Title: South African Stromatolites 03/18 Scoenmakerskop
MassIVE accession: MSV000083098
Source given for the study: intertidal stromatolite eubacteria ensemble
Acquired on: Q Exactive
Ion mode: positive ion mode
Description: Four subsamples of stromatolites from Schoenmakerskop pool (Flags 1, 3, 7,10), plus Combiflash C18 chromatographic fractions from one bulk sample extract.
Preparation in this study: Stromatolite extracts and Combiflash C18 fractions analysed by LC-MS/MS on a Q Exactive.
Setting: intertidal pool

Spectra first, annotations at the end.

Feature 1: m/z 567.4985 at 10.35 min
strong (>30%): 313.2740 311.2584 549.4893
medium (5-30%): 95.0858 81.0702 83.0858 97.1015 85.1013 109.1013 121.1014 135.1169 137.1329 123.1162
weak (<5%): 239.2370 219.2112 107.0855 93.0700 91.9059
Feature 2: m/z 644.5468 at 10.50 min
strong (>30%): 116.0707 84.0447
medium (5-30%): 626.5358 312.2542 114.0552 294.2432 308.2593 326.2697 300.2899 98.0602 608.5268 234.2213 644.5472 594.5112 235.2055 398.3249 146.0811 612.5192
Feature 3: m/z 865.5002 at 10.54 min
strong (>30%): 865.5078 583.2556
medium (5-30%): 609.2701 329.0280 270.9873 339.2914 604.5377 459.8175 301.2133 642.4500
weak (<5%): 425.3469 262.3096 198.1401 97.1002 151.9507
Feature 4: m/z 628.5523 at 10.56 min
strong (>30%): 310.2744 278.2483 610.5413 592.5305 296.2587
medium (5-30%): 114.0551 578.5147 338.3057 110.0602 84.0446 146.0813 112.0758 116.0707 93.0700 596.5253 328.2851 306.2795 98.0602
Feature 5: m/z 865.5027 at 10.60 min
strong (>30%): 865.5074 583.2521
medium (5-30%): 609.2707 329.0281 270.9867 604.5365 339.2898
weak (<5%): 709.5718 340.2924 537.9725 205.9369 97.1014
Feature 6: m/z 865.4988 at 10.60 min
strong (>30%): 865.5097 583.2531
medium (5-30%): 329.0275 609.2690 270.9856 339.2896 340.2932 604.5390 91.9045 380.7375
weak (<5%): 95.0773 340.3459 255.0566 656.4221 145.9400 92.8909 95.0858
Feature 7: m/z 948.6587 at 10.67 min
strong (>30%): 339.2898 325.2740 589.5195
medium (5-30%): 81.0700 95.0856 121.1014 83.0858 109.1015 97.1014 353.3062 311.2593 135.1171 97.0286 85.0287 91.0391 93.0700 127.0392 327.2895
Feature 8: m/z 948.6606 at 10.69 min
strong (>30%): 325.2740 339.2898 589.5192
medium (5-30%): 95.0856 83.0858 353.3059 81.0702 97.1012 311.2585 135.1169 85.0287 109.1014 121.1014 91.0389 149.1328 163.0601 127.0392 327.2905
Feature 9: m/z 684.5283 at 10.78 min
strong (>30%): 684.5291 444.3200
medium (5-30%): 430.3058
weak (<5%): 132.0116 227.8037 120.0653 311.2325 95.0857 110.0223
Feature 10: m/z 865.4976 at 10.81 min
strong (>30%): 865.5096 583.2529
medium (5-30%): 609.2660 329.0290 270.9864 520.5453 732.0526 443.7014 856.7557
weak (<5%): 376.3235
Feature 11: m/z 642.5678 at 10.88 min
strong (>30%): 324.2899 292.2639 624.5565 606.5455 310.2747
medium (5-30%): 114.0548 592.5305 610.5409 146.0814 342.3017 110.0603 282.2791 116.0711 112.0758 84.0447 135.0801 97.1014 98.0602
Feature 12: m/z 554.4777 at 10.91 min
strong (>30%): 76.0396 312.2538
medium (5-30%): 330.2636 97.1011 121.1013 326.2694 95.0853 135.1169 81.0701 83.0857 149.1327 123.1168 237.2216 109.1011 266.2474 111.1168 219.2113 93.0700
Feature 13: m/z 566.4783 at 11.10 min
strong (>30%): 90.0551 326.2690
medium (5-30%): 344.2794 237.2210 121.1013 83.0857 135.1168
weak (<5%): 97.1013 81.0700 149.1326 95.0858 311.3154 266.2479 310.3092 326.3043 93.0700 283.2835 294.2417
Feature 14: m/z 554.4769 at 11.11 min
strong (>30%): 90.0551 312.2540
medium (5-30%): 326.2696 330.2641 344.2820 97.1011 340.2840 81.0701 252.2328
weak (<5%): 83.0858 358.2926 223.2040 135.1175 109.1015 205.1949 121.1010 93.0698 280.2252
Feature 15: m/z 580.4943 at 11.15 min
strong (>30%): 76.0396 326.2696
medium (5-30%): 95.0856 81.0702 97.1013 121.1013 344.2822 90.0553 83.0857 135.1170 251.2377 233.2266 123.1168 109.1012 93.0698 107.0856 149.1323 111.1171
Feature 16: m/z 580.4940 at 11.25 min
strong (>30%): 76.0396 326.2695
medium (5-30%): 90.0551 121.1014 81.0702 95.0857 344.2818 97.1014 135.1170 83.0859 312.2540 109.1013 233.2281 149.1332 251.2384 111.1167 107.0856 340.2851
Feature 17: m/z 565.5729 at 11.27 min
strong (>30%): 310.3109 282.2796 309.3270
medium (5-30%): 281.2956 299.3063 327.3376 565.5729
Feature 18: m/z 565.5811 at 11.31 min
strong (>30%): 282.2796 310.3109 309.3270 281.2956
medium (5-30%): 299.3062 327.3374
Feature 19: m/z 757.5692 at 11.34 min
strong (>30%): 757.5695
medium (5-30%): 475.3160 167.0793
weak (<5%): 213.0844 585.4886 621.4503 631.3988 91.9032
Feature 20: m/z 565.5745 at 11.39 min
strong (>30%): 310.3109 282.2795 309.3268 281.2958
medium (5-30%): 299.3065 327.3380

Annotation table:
1 (567.4985): Assigned ions: 549.4893 C35H65O4+, 313.2740 C19H37O3+, 311.2584 C19H35O3+, 95.0858 C7H11+, 83.0858 C6H11+, 81.0702 C6H9+. C35H67O5+; most likely C35H66O5 as [M+H]+. No structure assigned.
2 (644.5468): Peaks explained: 626.5358 C37H72NO6+, 116.0707 C5H10NO2+, 84.0447 C4H6NO+. C37H74NO7+; most likely C37H73NO7 as [M+H]+. No structure assigned.
3 (865.5002): Not annotated.
4 (628.5523): Assigned ions: 610.5413 C37H72NO5+, 592.5305 C37H70NO4+, 310.2744 C19H36NO2+, 296.2587 C18H34NO2+, 278.2483 C18H32NO+, 114.0551 C5H8NO2+. C37H74NO6+; most likely C37H73NO6 as [M+H]+. No structure assigned.
5 (865.5027): No confident match or formula.
6 (865.4988): Not annotated.
7 (948.6587): Level 3: DGDG 17:1_18:1 | C50H90O15 | [M+NH4]+. Double-bond positions are not determined.
8 (948.6606): DGDG 17:1_18:1, C50H90O15, [M+NH4]+; digalactosyldiacylglycerol by its class-specific fragments.
9 (684.5283): No annotation.
10 (865.4976): No annotation.
11 (642.5678): Ion formula C38H76NO6+; adduct and structure open.
12 (554.4777): Ion formula C33H64NO5+; adduct and structure open.
13 (566.4783): C34H64NO5+; most likely C34H63NO5 as [M+H]+. No structure assigned. Class: Carboxylic acids and derivatives.
Chance of each structure for C34H63NO5 [M+H]+: COC(=O)CNC(=O)CC(CCCCCCCCCCC(C)C)OC(=O)CCC=CCCCCCCCC(C)C (in silico): 14% | none of these: 86%
14 (554.4769): C33H64NO5+; most likely C33H63NO5 as [M+H]+. No structure assigned.
Chance of each structure for C33H63NO5 [M+H]+: COC(=O)CNC(=O)CC(CCCCCCCCCC(C)C)OC(=O)CCCCCCCCCCCC(C)C (in silico): 21% | none of these: 79%
15 (580.4943): Ion formula C35H66NO5+; adduct and structure open.
16 (580.4940): C35H66NO5+; most likely C35H65NO5 as [M+H]+. No structure assigned. Class: Carboxylic acids and derivatives.
17 (565.5729): Unknown.
18 (565.5811): No confident match or formula.
19 (757.5692): Unassigned.
20 (565.5745): Not annotated.
